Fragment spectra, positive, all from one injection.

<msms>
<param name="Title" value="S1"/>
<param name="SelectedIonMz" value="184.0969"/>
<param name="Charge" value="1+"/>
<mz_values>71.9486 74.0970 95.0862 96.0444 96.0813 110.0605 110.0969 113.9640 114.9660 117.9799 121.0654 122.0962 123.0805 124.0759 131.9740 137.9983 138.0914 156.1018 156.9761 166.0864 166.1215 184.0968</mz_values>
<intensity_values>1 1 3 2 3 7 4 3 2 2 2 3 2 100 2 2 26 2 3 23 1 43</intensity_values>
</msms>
Ion C9H14NO3+, likely [M+H]+ of C9H13NO3; structure open. Confidence 0.90. RT = 3.2 min.
Peak formulas, by exact mass: m/z 110.0605 C6H8NO+ loss of C3H6O2; m/z 124.0759 C7H10NO+ loss of C2H4O2; m/z 138.0914 C8H12NO+ loss of CH2O2; m/z 166.0864 C9H12NO2+ loss of H2O; m/z 184.0968 C9H14NO3+ (precursor)
Possible structures for C9H13NO3 [M+H]+ (probability): CC1(C)OC(=O)C2C(=O)NCCC21: 0.07; O=C(O)CC12CCCN1C(=O)CC2 (in silico): 0.04; other: 0.89

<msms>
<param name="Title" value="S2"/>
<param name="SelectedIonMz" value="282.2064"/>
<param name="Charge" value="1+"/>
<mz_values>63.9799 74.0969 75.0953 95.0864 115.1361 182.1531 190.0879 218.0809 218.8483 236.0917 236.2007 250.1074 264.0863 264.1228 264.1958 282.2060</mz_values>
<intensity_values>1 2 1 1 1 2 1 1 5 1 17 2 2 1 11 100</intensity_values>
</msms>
Composition C16H28NO3+; not identified further. Confidence 0.99. RT = 2.6 min.
Peak formulas, by exact mass: m/z 74.0969 C4H12N+; m/z 95.0864 C7H11+ loss of C9H17NO3; m/z 236.2007 C15H26NO+ loss of CH2O2; m/z 264.1958 C16H26NO2+ loss of H2O; m/z 282.2060 C16H28NO3+ (precursor)

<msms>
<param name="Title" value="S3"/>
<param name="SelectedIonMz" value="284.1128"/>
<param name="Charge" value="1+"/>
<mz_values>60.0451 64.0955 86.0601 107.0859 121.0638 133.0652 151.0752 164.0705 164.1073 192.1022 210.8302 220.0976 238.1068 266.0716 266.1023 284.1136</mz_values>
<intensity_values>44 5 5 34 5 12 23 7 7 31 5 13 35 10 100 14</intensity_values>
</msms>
Ion C13H18NO6+, likely [M+H]+ of C13H17NO6; structure open. Confidence 0.91. RT = 2.5 min.
Peak formulas, by exact mass: m/z 60.0451 C2H6NO+; m/z 86.0601 C4H8NO+ loss of C9H10O5; m/z 107.0859 C8H11+ loss of C5H7NO6; m/z 133.0652 C9H9O+ loss of C4H9NO5; m/z 151.0752 C9H11O2+ loss of C4H7NO4; m/z 164.0705 C9H10NO2+ loss of C4H8O4; m/z 164.1073 C10H14NO+ loss of C3H4O5; m/z 192.1022 C11H14NO2+ loss of C2H4O4; m/z 220.0976 C12H14NO3+ loss of CH2O2 + H2O; m/z 238.1068 C12H16NO4+ loss of CH2O2; m/z 266.1023 C13H16NO5+ loss of H2O; m/z 284.1136 C13H18NO6+ (precursor)

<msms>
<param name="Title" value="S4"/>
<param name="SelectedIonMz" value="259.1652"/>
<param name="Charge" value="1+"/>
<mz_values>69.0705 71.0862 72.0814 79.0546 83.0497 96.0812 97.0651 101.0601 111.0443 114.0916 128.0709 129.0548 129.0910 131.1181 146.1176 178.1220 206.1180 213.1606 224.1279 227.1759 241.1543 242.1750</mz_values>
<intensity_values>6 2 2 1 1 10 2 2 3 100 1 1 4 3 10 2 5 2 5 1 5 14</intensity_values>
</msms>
Composition C12H23N2O4+; not identified further. Class: Fatty Acyls. Confidence 1.00. RT = 2.2 min.
Peak formulas, by exact mass: m/z 69.0705 C5H9+ loss of C7H14N2O4; m/z 96.0812 C6H10N+ loss of C6H13NO4; m/z 114.0916 C6H12NO+ loss of C6H11NO3; m/z 146.1176 C7H16NO2+ loss of C5H7NO2; m/z 206.1180 C12H16NO2+ loss of 2 H2O + NH3; m/z 224.1279 C12H18NO3+ loss of H2O + NH3; m/z 241.1543 C12H21N2O3+ loss of H2O

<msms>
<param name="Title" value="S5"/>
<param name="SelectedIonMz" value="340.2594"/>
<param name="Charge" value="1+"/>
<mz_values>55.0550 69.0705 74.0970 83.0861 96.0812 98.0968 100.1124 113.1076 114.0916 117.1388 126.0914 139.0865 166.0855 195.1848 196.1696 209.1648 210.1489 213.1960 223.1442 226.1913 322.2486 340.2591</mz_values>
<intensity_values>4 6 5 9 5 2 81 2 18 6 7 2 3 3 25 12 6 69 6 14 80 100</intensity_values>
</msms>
Composition C18H34N3O3+; not identified further. Confidence 0.97. RT = 3.3 min.
Peak formulas, by exact mass: m/z 55.0550 C4H7+; m/z 69.0705 C5H9+; m/z 74.0970 C4H12N+; m/z 83.0861 C6H11+; m/z 96.0812 C6H10N+; m/z 100.1124 C6H14N+; m/z 114.0916 C6H12NO+; m/z 117.1388 C6H17N2+; m/z 126.0914 C7H12NO+; m/z 196.1696 C12H22NO+ loss of C6H12N2O2; m/z 209.1648 C12H21N2O+ loss of C6H13NO2; m/z 210.1489 C12H20NO2+ loss of C6H14N2O; m/z 213.1960 C12H25N2O+ loss of C6H9NO2; m/z 223.1442 C12H19N2O2+ loss of C6H15NO; m/z 226.1913 C12H24N3O+ loss of C6H10O2; m/z 322.2486 C18H32N3O2+ loss of H2O; m/z 340.2591 C18H34N3O3+ (precursor)

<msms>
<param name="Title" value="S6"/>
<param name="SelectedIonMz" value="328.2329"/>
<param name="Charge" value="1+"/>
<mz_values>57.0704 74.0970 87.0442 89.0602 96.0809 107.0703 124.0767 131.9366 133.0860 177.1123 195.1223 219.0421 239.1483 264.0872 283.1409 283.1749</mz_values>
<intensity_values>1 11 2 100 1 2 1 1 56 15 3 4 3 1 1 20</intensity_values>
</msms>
Ion C14H34NO7+, likely [M+NH4]+ of C14H30O7; structure open. Confidence 0.94. RT = 2.2 min.
Peak formulas, by exact mass: m/z 89.0602 C4H9O2+; m/z 133.0860 C6H13O3+ loss of C8H21NO4; m/z 177.1123 C8H17O4+ loss of C6H17NO3; m/z 283.1749 C12H27O7+ loss of C2H7N
Possible structures for C14H30O7 [M+NH4]+ (probability): CCOCCOCCOCCOCCOCCOCCO: 0.48; CCC(O)COCCOCCOCCOCCOCCO: 0.03; other: 0.49

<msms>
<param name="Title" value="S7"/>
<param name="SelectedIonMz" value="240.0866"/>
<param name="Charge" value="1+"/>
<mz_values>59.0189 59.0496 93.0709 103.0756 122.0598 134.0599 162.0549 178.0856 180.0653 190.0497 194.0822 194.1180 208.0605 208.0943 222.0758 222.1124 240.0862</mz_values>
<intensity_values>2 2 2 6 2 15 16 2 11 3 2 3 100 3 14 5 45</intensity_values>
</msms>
Ion C11H14NO5+, likely [M+H]+ of C11H13NO5; structure open. Confidence 0.97. RT = 2.9 min.
Peak formulas, by exact mass: m/z 103.0756 C5H11O2+ loss of C6H3NO3; m/z 134.0599 C8H8NO+ loss of C3H6O4; m/z 162.0549 C9H8NO2+ loss of C2H6O3; m/z 180.0653 C9H10NO3+ loss of C2H4O2; m/z 208.0605 C10H10NO4+ loss of CH4O; m/z 222.0758 C11H12NO4+ loss of H2O; m/z 240.0862 C11H14NO5+ (precursor)

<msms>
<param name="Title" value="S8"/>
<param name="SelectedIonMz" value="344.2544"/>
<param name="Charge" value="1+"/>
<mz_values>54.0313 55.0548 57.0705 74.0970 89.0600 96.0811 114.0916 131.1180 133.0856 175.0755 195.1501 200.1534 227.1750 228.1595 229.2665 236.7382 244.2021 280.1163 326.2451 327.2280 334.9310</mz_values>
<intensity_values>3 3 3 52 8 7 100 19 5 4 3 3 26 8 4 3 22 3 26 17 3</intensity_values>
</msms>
Ion C17H34N3O4+, likely [M+H]+ of C17H33N3O4; structure open. Confidence 0.87. RT = 2.7 min.
Peak formulas, by exact mass: m/z 74.0970 C4H12N+; m/z 96.0811 C6H10N+; m/z 114.0916 C6H12NO+; m/z 131.1180 C6H15N2O+; m/z 227.1750 C12H23N2O2+ loss of C5H11NO2; m/z 228.1595 C12H22NO3+ loss of C5H12N2O; m/z 244.2021 C12H26N3O2+ loss of C5H8O2; m/z 326.2451 C17H32N3O3+ loss of H2O; m/z 327.2280 C17H31N2O4+ loss of NH3

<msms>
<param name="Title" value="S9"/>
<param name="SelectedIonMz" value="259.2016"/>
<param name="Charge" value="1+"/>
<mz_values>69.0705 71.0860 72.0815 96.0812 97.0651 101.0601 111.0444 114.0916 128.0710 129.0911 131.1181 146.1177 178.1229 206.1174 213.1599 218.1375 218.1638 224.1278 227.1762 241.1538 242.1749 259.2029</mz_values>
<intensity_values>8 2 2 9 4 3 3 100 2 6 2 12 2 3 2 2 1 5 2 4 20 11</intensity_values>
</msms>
Ion C13H27N2O3+, likely [M+H]+ of C13H26N2O3; structure open. Confidence 0.97. RT = 2.2 min.
Peak formulas, by exact mass: m/z 69.0705 C5H9+ loss of C8H18N2O3; m/z 96.0812 C6H10N+ loss of C7H17NO3; m/z 114.0916 C6H12NO+ loss of C7H15NO2; m/z 129.0911 C7H13O2+ loss of C6H14N2O; m/z 146.1177 C7H16NO2+ loss of C6H11NO; m/z 242.1749 C13H24NO3+ loss of NH3; m/z 259.2029 C13H27N2O3+ (precursor)
Possible structures for C13H26N2O3 [M+H]+ (probability): methyl 6-(6-aminohexanoylamino)hexanoate, COC(=O)CCCCCNC(=O)CCCCCN (in silico): 0.14; other: 0.86

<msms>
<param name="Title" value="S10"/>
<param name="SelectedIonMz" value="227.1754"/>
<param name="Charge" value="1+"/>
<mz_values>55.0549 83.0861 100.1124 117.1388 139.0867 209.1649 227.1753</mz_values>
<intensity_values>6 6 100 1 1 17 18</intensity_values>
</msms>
Composition C12H23N2O2+; not identified further. Confidence 1.00. RT = 2.2 min.
Peak formulas, by exact mass: m/z 55.0549 C4H7+ loss of C8H16N2O2; m/z 83.0861 C6H11+ loss of C6H12N2O2; m/z 100.1124 C6H14N+ loss of C6H9NO2; m/z 209.1649 C12H21N2O+ loss of H2O; m/z 227.1753 C12H23N2O2+ (precursor)

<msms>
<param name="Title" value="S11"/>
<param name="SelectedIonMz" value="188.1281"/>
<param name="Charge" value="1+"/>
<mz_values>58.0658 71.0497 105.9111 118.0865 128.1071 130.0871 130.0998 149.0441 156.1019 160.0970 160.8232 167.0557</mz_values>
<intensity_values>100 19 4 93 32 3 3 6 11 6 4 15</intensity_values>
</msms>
Ion C9H18NO3+, likely [M+H]+ of C9H17NO3; structure open. Confidence 0.95. RT = 3.3 min.
Peak formulas, by exact mass: m/z 58.0658 C3H8N+ loss of C6H10O3; m/z 71.0497 C4H7O+ loss of C5H11NO2; m/z 118.0865 C5H12NO2+ loss of C4H6O; m/z 128.1071 C7H14NO+ loss of C2H4O2; m/z 156.1019 C8H14NO2+ loss of CH4O; m/z 160.0970 C7H14NO3+ loss of C2H4

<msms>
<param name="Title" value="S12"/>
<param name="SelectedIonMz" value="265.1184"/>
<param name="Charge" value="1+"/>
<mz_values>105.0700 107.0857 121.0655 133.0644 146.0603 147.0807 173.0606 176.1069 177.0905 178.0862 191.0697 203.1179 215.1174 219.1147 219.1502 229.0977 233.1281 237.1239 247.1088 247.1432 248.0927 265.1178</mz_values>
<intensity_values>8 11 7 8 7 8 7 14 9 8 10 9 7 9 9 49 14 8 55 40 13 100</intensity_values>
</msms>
Composition C13H17N2O4+; not identified further. Confidence 0.99. RT = 2.0 min.
Peak formulas, by exact mass: m/z 105.0700 C8H9+ loss of C5H8N2O4; m/z 107.0857 C8H11+ loss of C5H6N2O4; m/z 121.0655 C8H9O+ loss of C5H8N2O3; m/z 133.0644 C9H9O+ loss of C4H8N2O3; m/z 146.0603 C9H8NO+ loss of C4H9NO3; m/z 147.0807 C10H11O+ loss of C3H6N2O3; m/z 173.0606 C11H9O2+ loss of C2H8N2O2; m/z 176.1069 C11H14NO+ loss of C2H3NO3; m/z 177.0905 C11H13O2+ loss of C2H4N2O2; m/z 178.0862 C10H12NO2+ loss of C3H5NO2; m/z 191.0697 C11H11O3+ loss of C2H6N2O; m/z 203.1179 C12H15N2O+ loss of CH2O3; m/z 229.0977 C13H13N2O2+ loss of 2 H2O; m/z 237.1239 C12H17N2O3+ loss of CO; m/z 247.1088 C13H15N2O3+ loss of H2O; m/z 248.0927 C13H14NO4+ loss of NH3; m/z 265.1178 C13H17N2O4+ (precursor)

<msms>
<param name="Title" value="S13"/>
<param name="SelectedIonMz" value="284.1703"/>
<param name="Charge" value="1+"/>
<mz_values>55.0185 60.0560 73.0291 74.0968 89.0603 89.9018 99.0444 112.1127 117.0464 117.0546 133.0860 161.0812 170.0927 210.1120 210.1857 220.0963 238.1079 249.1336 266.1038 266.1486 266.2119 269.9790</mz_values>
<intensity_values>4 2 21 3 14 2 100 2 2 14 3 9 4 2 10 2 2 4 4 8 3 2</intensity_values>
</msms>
Ion C11H26NO7+, likely [M+NH4]+ of C11H22O7; structure open. Confidence 0.96. RT = 2.2 min.
Peak formulas, by exact mass: m/z 55.0185 C3H3O+; m/z 73.0291 C3H5O2+; m/z 89.0603 C4H9O2+ loss of C7H17NO5; m/z 99.0444 C5H7O2+ loss of C6H19NO5; m/z 117.0546 C5H9O3+ loss of C6H17NO4
Possible structures for C11H22O7 [M+NH4]+ (probability): O=C(O)CCOCCOCCOCCOCCO (in silico): 0.10; O=C(CCOCCOCCOCCO)OCCO (in silico): 0.05; other: 0.85

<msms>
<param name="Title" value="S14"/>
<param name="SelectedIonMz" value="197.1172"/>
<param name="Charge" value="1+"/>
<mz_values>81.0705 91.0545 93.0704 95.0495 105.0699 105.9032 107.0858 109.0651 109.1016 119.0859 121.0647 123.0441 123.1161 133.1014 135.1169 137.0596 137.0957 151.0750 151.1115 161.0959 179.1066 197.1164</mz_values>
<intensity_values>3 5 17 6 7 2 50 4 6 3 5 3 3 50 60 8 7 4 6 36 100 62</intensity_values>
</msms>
Putatively Loliolide (C11H16O3, [M+H]+): CC1(C)CC(O)CC2(C)OC(=O)C=C12 Isomers are not excluded. RT = 3.8 min.
Peak formulas, by exact mass: m/z 81.0705 C6H9+ loss of C5H8O3; m/z 91.0545 C7H7+ loss of C4H10O3; m/z 93.0704 C7H9+ loss of C4H8O3; m/z 95.0495 C6H7O+ loss of C5H10O2; m/z 105.0699 C8H9+ loss of C3H8O3; m/z 107.0858 C8H11+ loss of C3H6O3; m/z 109.0651 C7H9O+ loss of C4H8O2; m/z 109.1016 C8H13+ loss of C3H4O3; m/z 119.0859 C9H11+ loss of C2H6O3; m/z 121.0647 C8H9O+ loss of C3H8O2; m/z 123.0441 C7H7O2+ loss of C4H10O; m/z 123.1161 C9H15+ loss of C2H2O3; m/z 133.1014 C10H13+ loss of CH2O2 + H2O; m/z 135.1169 C10H15+ loss of CH2O3; m/z 137.0596 C8H9O2+ loss of C3H8O; m/z 137.0957 C9H13O+ loss of C2H4O2; m/z 151.0750 C9H11O2+ loss of C2H6O; m/z 151.1115 C10H15O+ loss of CH2O2; m/z 161.0959 C11H13O+ loss of 2 H2O; m/z 179.1066 C11H15O2+ loss of H2O; m/z 197.1164 C11H17O3+ (precursor)

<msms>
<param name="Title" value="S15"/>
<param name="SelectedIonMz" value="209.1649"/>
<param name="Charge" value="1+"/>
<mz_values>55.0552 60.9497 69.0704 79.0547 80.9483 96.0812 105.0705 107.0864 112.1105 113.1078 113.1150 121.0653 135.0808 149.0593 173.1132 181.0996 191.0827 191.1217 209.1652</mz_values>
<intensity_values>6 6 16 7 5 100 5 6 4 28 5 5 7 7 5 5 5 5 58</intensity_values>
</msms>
Composition C12H21N2O+; not identified further. Confidence 0.99. RT = 1.9 min.
Peak formulas, by exact mass: m/z 55.0552 C4H7+ loss of C8H14N2O; m/z 69.0704 C5H9+ loss of C7H12N2O; m/z 79.0547 C6H7+ loss of C6H14N2O; m/z 96.0812 C6H10N+ loss of C6H11NO; m/z 105.0705 C8H9+ loss of C4H12N2O; m/z 107.0864 C8H11+ loss of C4H10N2O; m/z 113.1078 C6H13N2+ loss of C6H8O; m/z 121.0653 C8H9O+ loss of C4H12N2; m/z 135.0808 C9H11O+ loss of C3H10N2; m/z 209.1652 C12H21N2O+ (precursor)
Possible structures for C12H20N2O [M+H]+ (probability): 1-(3,4,5,6-tetrahydro-2H-azepin-7-yl)azepan-2-one, O=C1CCCCCN1C1=NCCCCC1: 0.11; other: 0.89

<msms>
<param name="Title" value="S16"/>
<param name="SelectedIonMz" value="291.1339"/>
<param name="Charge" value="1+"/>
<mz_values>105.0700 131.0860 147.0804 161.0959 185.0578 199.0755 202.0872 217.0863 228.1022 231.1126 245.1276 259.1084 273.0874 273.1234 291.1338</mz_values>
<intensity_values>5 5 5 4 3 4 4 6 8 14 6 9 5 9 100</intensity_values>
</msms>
Composition C15H19N2O4+; not identified further. Confidence 0.98. RT = 2.0 min.
Peak formulas, by exact mass: m/z 105.0700 C8H9+ loss of C7H10N2O4; m/z 131.0860 C10H11+ loss of C5H8N2O4; m/z 147.0804 C10H11O+ loss of C5H8N2O3; m/z 161.0959 C11H13O+ loss of C4H6N2O3; m/z 199.0755 C13H11O2+ loss of C2H8N2O2; m/z 202.0872 C12H12NO2+ loss of C3H7NO2; m/z 217.0863 C13H13O3+ loss of C2H6N2O; m/z 228.1022 C14H14NO2+ loss of CH5NO2; m/z 231.1126 C13H15N2O2+ loss of C2H4O2; m/z 259.1084 C14H15N2O3+ loss of CH4O; m/z 273.1234 C15H17N2O3+ loss of H2O; m/z 291.1338 C15H19N2O4+ (precursor)

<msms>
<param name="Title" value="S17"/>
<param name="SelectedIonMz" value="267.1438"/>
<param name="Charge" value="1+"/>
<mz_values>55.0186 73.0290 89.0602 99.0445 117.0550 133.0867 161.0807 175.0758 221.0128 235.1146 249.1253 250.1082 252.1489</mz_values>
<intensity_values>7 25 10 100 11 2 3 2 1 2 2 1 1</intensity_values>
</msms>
Ion C11H23O7+, likely [M+H]+ of C11H22O7; structure open. Confidence 0.99. RT = 2.2 min.
Peak formulas, by exact mass: m/z 55.0186 C3H3O+; m/z 73.0290 C3H5O2+ loss of C8H18O5; m/z 89.0602 C4H9O2+ loss of C7H14O5; m/z 99.0445 C5H7O2+ loss of C6H16O5; m/z 117.0550 C5H9O3+ loss of C6H14O4
Possible structures for C11H22O7 [M+H]+ (probability): O=C(O)CCOCCOCCOCCOCCO (in silico): 0.04; O=C(CCO)OCCOCCOCCOCCO (in silico): 0.03; O=C(CCOCCO)OCCOCCOCCO (in silico): 0.03; other: 0.90

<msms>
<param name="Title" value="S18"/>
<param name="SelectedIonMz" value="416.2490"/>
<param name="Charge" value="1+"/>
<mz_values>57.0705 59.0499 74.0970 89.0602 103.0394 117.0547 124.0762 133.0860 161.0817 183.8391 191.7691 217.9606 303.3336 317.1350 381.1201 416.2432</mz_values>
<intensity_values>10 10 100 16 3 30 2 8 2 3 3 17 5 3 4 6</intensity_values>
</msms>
Composition C17H38NO10+; not identified further. Confidence 0.93. RT = 3.6 min.
Peak formulas, by exact mass: m/z 57.0705 C4H9+; m/z 59.0499 C3H7O+; m/z 89.0602 C4H9O2+; m/z 117.0547 C5H9O3+; m/z 133.0860 C6H13O3+

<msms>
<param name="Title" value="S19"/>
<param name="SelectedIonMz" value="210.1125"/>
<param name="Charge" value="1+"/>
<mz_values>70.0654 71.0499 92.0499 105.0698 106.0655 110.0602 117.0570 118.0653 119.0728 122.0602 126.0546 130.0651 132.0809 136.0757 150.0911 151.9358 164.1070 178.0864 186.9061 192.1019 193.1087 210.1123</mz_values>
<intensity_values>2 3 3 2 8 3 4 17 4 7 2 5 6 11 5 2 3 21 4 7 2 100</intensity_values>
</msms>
Ion C11H16NO3+, likely [M+H]+ of C11H15NO3; structure open. Confidence 0.72. RT = 3.1 min.
Peak formulas, by exact mass: m/z 70.0654 C4H8N+ loss of C7H8O3; m/z 71.0499 C4H7O+ loss of C7H9NO2; m/z 92.0499 C6H6N+ loss of C5H10O3; m/z 105.0698 C8H9+ loss of C3H7NO3; m/z 106.0655 C7H8N+ loss of C4H8O3; m/z 110.0602 C6H8NO+ loss of C5H8O2; m/z 117.0570 C8H7N+•; m/z 118.0653 C8H8N+ loss of C3H8O3; m/z 119.0728 C8H9N+•; m/z 122.0602 C7H8NO+ loss of C4H8O2; m/z 126.0546 C6H8NO2+ loss of C5H8O; m/z 130.0651 C9H8N+ loss of C2H8O3; m/z 132.0809 C9H10N+ loss of C2H6O3; m/z 136.0757 C8H10NO+ loss of C3H6O2; m/z 150.0911 C9H12NO+ loss of C2H4O2; m/z 164.1070 C10H14NO+ loss of CH2O2; m/z 178.0864 C10H12NO2+ loss of CH4O; m/z 192.1019 C11H14NO2+ loss of H2O; m/z 210.1123 C11H16NO3+ (precursor)
Possible structures for C11H15NO3 [M+H]+ (probability): methyl 5-(1-oxidopyridin-1-ium-3-yl)pentanoate, COC(=O)CCCCc1ccc[n+]([O-])c1: 0.30; other: 0.70

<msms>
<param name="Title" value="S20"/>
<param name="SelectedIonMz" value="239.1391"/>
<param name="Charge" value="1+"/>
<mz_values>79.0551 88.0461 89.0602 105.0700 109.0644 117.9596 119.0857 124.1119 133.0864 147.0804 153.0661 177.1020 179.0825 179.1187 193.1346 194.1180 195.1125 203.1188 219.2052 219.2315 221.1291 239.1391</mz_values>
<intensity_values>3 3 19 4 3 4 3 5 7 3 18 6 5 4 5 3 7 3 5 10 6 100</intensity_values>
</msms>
Composition C12H19N2O3+; not identified further. Confidence 0.97. RT = 2.1 min.
Peak formulas, by exact mass: m/z 79.0551 C6H7+ loss of C6H12N2O3; m/z 105.0700 C8H9+ loss of C4H10N2O3; m/z 109.0644 C7H9O+ loss of C5H10N2O2; m/z 119.0857 C9H11+ loss of C3H8N2O3; m/z 124.1119 C8H14N+ loss of C4H5NO3; m/z 147.0804 C10H11O+ loss of C2H8N2O2; m/z 153.0661 C7H9N2O2+ loss of C5H10O; m/z 177.1020 C10H13N2O+ loss of C2H6O2; m/z 179.0825 C9H11N2O2+ loss of C3H8O; m/z 179.1187 C10H15N2O+ loss of C2H4O2; m/z 193.1346 C11H17N2O+ loss of CH2O2; m/z 194.1180 C11H16NO2+ loss of CH3NO; m/z 195.1125 C10H15N2O2+ loss of C2H4O; m/z 203.1188 C12H15N2O+ loss of 2 H2O; m/z 221.1291 C12H17N2O2+ loss of H2O; m/z 239.1391 C12H19N2O3+ (precursor)
Possible structures for C12H18N2O3 [M+H]+ (probability): Secobarbital, C=CCC1(C(C)CCC)C(O)=NC(=O)N=C1O: 0.06; Flutimide, CC(C)C=C1N=C(CC(C)C)C(=O)N(O)C1=O: 0.05; CC(O)CC=CC(=N)C1=C(O)C(C)N(C)C1=O (in silico): 0.04; other: 0.85

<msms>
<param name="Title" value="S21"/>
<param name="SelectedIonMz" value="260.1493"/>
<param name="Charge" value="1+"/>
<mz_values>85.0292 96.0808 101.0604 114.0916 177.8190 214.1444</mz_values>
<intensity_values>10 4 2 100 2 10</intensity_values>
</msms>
Ion C12H22NO5+, likely [M+H]+ of C12H21NO5; structure open. Confidence 0.98. RT = 3.0 min.
Peak formulas, by exact mass: m/z 85.0292 C4H5O2+ loss of C8H17NO3; m/z 114.0916 C6H12NO+ loss of C6H10O4; m/z 214.1444 C11H20NO3+ loss of CH2O2
Possible structures for C12H21NO5 [M+H]+ (probability): 6-(5-carboxypentylamino)-6-oxohexanoic acid, O=C(O)CCCCCNC(=O)CCCCC(=O)O: 0.46; 6-(6-aminohexanoyloxy)-6-oxohexanoic acid, NCCCCCC(=O)OC(=O)CCCCC(=O)O: 0.07; other: 0.47

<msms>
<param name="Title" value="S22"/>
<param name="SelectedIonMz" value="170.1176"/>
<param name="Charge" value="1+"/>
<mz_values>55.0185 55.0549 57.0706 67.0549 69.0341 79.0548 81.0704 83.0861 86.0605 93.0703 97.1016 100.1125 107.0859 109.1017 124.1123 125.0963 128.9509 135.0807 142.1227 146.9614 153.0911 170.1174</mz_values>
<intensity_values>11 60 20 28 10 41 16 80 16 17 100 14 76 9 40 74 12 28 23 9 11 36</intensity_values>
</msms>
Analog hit: Azelaic acid | O=C(O)CCCCCCCC(=O)O | [M+H-H2O]+ | delta -0.9840 | +HN -O. Ion formula C9H16NO2+. The link is tentative. RT = 3.3 min.
Peak formulas, by exact mass: m/z 55.0185 C3H3O+ loss of C6H13NO; m/z 55.0549 C4H7+ loss of C5H9NO2; m/z 67.0549 C5H7+ loss of C4H9NO2; m/z 69.0341 C4H5O+ loss of C5H11NO; m/z 79.0548 C6H7+ loss of C3H9NO2; m/z 81.0704 C6H9+ loss of C3H7NO2; m/z 83.0861 C6H11+ loss of C3H5NO2; m/z 86.0605 C4H8NO+ loss of C5H8O; m/z 93.0703 C7H9+ loss of C2H7NO2; m/z 97.1016 C7H13+ loss of C2H3NO2; m/z 100.1125 C6H14N+ loss of C3H2O2; m/z 107.0859 C8H11+ loss of CH5NO2; m/z 124.1123 C8H14N+ loss of CH2O2; m/z 125.0963 C8H13O+ loss of CH3NO; m/z 135.0807 C9H11O+ loss of H2O + NH3; m/z 170.1174 C9H16NO2+ (precursor)

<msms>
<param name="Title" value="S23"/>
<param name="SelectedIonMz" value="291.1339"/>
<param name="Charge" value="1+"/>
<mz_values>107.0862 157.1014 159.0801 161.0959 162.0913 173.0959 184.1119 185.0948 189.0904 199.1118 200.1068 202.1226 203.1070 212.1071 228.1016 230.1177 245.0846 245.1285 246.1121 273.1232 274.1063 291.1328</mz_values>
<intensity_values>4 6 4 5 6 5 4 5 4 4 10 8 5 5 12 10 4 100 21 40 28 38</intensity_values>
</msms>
Composition C15H19N2O4+; not identified further. Confidence 0.99. RT = 3.3 min.
Peak formulas, by exact mass: m/z 157.1014 C12H13+ loss of C3H6N2O4; m/z 161.0959 C11H13O+ loss of C4H6N2O3; m/z 162.0913 C10H12NO+ loss of C5H7NO3; m/z 173.0959 C12H13O+ loss of C3H6N2O3; m/z 189.0904 C12H13O2+ loss of C3H6N2O2; m/z 199.1118 C14H15O+ loss of CH4N2O3; m/z 200.1068 C13H14NO+ loss of C2H5NO3; m/z 202.1226 C13H16NO+ loss of C2H3NO3; m/z 203.1070 C13H15O2+ loss of C2H4N2O2; m/z 212.1071 C14H14NO+ loss of CH5NO3; m/z 228.1016 C14H14NO2+ loss of CH5NO2; m/z 230.1177 C14H16NO2+ loss of CH3NO2; m/z 245.1285 C14H17N2O2+ loss of CH2O2; m/z 246.1121 C14H16NO3+ loss of CH3NO; m/z 273.1232 C15H17N2O3+ loss of H2O; m/z 291.1328 C15H19N2O4+ (precursor)

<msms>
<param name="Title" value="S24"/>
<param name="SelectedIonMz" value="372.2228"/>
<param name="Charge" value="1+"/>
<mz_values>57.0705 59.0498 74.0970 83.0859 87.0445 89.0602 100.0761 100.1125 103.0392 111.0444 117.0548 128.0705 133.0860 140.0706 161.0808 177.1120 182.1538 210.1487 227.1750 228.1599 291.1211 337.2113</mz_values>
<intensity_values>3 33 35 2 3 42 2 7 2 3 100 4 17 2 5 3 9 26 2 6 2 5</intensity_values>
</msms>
Composition C15H34NO9+; not identified further. Confidence 0.99. RT = 3.3 min.
Peak formulas, by exact mass: m/z 59.0498 C3H7O+; m/z 89.0602 C4H9O2+; m/z 117.0548 C5H9O3+; m/z 133.0860 C6H13O3+; m/z 161.0808 C7H13O4+; m/z 182.1538 C11H20NO+ loss of C4H14O8; m/z 210.1487 C12H20NO2+ loss of C3H14O7; m/z 228.1599 C12H22NO3+ loss of C3H12O6

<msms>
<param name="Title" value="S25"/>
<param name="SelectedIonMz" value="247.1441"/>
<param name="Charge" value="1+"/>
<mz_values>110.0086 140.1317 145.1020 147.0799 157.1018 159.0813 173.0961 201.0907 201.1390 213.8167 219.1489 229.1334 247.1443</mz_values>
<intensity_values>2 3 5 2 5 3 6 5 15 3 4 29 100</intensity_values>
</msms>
Composition C14H19N2O2+; not identified further. Confidence 0.99. RT = 2.3 min.
Peak formulas, by exact mass: m/z 145.1020 C11H13+ loss of C3H6N2O2; m/z 147.0799 C10H11O+ loss of C4H8N2O; m/z 157.1018 C12H13+ loss of C2H6N2O2; m/z 159.0813 C11H11O+ loss of C3H8N2O; m/z 173.0961 C12H13O+ loss of C2H6N2O; m/z 201.0907 C13H13O2+ loss of CH6N2; m/z 201.1390 C13H17N2+ loss of CH2O2; m/z 219.1489 C13H19N2O+ loss of CO; m/z 229.1334 C14H17N2O+ loss of H2O; m/z 247.1443 C14H19N2O2+ (precursor)

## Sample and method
Source given for the study: environmental samples
MS platform: Q Exactive
Study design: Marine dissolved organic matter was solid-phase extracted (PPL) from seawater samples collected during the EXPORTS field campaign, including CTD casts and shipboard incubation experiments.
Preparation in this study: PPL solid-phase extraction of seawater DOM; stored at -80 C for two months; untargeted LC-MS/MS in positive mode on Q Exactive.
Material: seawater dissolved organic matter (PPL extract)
Method: LC-MS/MS positive mode, Q Exactive
Setting: shipboard incubation experiment
Study: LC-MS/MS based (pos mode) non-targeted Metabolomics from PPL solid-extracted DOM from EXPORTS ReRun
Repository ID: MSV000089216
